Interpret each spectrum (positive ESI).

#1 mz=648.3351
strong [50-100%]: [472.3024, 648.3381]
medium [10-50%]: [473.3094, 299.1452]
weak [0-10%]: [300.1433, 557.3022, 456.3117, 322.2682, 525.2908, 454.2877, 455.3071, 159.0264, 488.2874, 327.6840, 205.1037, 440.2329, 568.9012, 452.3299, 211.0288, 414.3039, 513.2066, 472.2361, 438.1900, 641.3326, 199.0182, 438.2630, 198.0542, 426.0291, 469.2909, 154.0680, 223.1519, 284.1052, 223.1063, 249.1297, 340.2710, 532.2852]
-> Ion C32H51NNaO11+, likely [M+Na]+ of C32H51NO11; structure open. Confidence 0.93. tR 293 s.
Annotated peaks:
  648.3381 C32H51NNaO11+ precursor
  472.3024 C26H43NNaO5+
  469.2909 C27H42NaO5+
  456.3117 C28H42NO4+
  300.1433 C14H22NO6+
  299.1452 C13H24NaO6+
  198.0542 C12H8NO2+
  159.0264 C4H8NaO5+
Candidates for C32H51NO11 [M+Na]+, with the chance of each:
  CC(CCC(=O)NCC(=O)O)C1CCC2C3CCC4CC(OC5OC(C(=O)O)C(O)C(O)C5O)CCC4(C)C3CC(O)C12C (in silico) (0.11)
  Glycochenodeoxycholic acid 3-glucuronide, CC(CCC(=O)NCC(=O)O)C1CCC2C3C(O)CC4CC(OC5OC(C(=O)O)C(O)C(O)C5O)CCC4(C)C3CCC12C (0.06)
  none of these (0.83)

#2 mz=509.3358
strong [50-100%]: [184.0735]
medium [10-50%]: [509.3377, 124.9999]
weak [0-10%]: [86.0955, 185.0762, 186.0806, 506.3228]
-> The ion is C24H50N2O7P+. Confidence 0.95. tR 399 s.
Annotated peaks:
  509.3377 C24H50N2O7P+ precursor
  184.0735 C5H15NO4P+
  124.9999 C2H6O4P+
  86.0955 C5H12N+
Candidates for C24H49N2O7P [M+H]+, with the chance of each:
  CCCCCCCCCCCCCCCC(=O)NC(COP(=O)([O-])OCC[N+](C)(C)C)C(=O)O (0.14)
  none of these (0.86)

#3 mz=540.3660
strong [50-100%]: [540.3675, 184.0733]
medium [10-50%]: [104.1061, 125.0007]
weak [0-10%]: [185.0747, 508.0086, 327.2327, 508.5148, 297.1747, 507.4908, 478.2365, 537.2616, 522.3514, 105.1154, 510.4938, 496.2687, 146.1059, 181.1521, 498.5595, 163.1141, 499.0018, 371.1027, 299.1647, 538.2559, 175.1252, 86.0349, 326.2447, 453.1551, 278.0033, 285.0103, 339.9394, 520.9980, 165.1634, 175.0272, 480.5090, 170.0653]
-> The ion is C26H55NO8P+. Confidence 0.90. tR 358 s.
Annotated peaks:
  540.3675 C26H55NO8P+ precursor
  326.2447 C15H37NO4P+
  184.0733 C5H15NO4P+
  165.1634 C12H21+
  125.0007 C2H6O4P+
  104.1061 C5H14NO+

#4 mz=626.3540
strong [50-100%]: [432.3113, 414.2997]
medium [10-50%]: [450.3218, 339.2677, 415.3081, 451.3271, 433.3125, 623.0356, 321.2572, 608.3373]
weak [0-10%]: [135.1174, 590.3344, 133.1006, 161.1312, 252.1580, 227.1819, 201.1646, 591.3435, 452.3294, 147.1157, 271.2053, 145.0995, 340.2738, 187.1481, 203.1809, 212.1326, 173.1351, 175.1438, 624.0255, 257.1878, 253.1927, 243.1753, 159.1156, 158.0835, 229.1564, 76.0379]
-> Ion C32H52NO11+, likely [M+H]+ of C32H51NO11; structure open. Confidence 0.94. tR 294 s.
Annotated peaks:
  450.3218 C26H44NO5+
  432.3113 C26H42NO4+
  415.3081 C26H41NO3+•
  414.2997 C26H40NO3+
  339.2677 C24H35O+
  321.2572 C24H33+
  271.2053 C19H27O+
  201.1646 C15H21+
  187.1481 C14H19+
  135.1174 C10H15+
  133.1006 C10H13+
Candidates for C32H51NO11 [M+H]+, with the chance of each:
  Glycochenodeoxycholic acid 3-glucuronide, CC(CCC(=O)NCC(=O)O)C1CCC2C3C(O)CC4CC(OC5OC(C(=O)O)C(O)C(O)C5O)CCC4(C)C3CCC12C (0.14)
  CC(CCC(=O)NCC(=O)O)C1CCC2C3CCC4CC(OC5OC(C(=O)O)C(O)C(O)C5O)CCC4(C)C3CC(O)C12C (in silico) (0.08)
  none of these (0.78)

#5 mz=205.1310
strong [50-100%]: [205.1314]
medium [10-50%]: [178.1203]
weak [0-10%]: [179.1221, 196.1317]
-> The ion is C10H18N2NaO+. Confidence 0.94. tR 187 s.
Annotated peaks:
  205.1314 C10H18N2NaO+ precursor
  178.1203 C9H17NNaO+

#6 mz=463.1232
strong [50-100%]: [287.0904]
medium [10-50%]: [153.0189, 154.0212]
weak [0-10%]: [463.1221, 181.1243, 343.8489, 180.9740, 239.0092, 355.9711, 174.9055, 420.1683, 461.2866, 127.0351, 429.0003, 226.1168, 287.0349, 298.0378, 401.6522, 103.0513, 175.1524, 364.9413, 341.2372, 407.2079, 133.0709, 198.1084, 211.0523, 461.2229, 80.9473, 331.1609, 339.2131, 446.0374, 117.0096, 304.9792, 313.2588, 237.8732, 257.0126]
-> The ion is C22H23O11+. Confidence 0.97. tR 237 s.
Annotated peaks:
  463.1221 C22H23O11+ precursor
  287.0904 C16H15O5+
  153.0189 C7H5O4+

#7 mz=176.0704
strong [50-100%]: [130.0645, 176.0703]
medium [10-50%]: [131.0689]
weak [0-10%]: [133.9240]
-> Ion C10H10NO2+, likely [M+H]+ of C10H9NO2; structure open. Class: Indoles and derivatives. Confidence 0.98. tR 170 s.
Annotated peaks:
  176.0703 C10H10NO2+ precursor
  130.0645 C9H8N+
Candidates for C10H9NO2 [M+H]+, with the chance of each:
  Indole-3-acetic acid, O=C(O)Cc1c[nH]c2ccccc12 (0.38)
  none of these (0.62)

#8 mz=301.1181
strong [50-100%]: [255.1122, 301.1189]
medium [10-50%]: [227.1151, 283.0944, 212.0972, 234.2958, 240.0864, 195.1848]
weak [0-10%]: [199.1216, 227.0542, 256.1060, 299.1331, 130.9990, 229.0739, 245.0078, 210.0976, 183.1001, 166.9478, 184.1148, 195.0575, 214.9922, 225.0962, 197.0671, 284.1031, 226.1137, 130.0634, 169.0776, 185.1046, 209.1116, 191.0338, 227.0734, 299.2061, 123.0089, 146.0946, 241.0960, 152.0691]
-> The ion is C16H17N2O4+. Confidence 0.95. tR 196 s.
Annotated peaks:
  301.1189 C16H17N2O4+ precursor
  255.1122 C15H15N2O2+
  191.0338 C10H7O4+

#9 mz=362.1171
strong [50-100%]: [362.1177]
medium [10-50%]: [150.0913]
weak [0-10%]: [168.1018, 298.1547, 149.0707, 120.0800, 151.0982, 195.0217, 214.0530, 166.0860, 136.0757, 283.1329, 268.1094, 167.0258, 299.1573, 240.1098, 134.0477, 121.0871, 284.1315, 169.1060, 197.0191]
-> Level 3: C17H19N3O4S | [M+H]+ | Omeprazole sulfone or isomer | COc1ccc2[nH]c(S(=O)(=O)Cc3ncc(C)c(OC)c3C)nc2c1. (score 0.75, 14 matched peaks). tR 205 s.
Annotated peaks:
  362.1177 C17H20N3O4S+ precursor
  298.1547 C17H20N3O2+
  214.0530 C9H12NO3S+
  195.0217 C8H7N2O2S+
  168.1018 C9H14NO2+
  166.0860 C9H12NO2+
  151.0982 C9H13NO+•
  150.0913 C9H12NO+
  149.0707 C8H9N2O+
  136.0757 C8H10NO+
  120.0800 C8H10N+

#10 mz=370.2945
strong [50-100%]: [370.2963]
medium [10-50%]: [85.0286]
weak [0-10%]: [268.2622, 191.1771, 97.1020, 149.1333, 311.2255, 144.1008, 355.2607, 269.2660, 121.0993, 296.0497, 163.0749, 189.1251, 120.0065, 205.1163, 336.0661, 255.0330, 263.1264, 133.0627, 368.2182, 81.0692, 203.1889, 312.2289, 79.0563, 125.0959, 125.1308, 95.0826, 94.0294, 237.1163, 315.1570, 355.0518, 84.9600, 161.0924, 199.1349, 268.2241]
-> The ion is C21H40NO4+. Confidence 0.97. tR 376 s.
Annotated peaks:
  370.2963 C21H40NO4+ precursor
  163.0749 C10H11O2+
  149.1333 C11H17+
  125.0959 C8H13O+
  97.1020 C7H13+
  94.0294 C5H4NO+
  85.0286 C4H5O2+
  81.0692 C6H9+

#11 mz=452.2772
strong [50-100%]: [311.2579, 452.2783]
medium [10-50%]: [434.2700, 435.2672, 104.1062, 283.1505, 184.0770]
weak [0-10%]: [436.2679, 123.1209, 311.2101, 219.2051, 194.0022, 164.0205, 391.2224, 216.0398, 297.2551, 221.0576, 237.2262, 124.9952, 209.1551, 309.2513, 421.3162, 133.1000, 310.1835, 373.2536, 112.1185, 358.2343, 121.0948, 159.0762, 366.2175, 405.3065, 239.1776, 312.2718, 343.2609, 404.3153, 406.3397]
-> The ion is C21H43NO7P+. Class: Glycerophospholipids. Confidence 0.97. tR 400 s.
Annotated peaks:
  452.2783 C21H43NO7P+ precursor
  358.2343 C15H37NO6P+
  311.2579 C19H35O3+
  239.1776 C11H28O3P+
  221.0576 C8H14O5P+
  104.1062 C5H14NO+

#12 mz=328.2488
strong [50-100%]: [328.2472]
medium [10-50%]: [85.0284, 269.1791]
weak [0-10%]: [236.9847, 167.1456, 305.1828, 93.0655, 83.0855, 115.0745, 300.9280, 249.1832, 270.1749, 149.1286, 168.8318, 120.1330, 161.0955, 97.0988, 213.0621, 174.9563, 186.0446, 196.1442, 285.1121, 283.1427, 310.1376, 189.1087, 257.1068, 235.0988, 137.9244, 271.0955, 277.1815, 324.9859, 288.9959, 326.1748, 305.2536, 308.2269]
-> The ion is C18H34NO4+. Confidence 0.99. tR 291 s.
Annotated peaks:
  328.2472 C18H34NO4+ precursor
  161.0955 C11H13O+
  115.0745 C6H11O2+
  85.0284 C4H5O2+
  83.0855 C6H11+

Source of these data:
Sample origin: Homo sapiens
Acquired on: maXis 4G
Preparation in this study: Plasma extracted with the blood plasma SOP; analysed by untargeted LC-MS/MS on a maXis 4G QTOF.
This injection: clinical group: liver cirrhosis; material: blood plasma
Data set: Nobel twin study blood plasma
Repository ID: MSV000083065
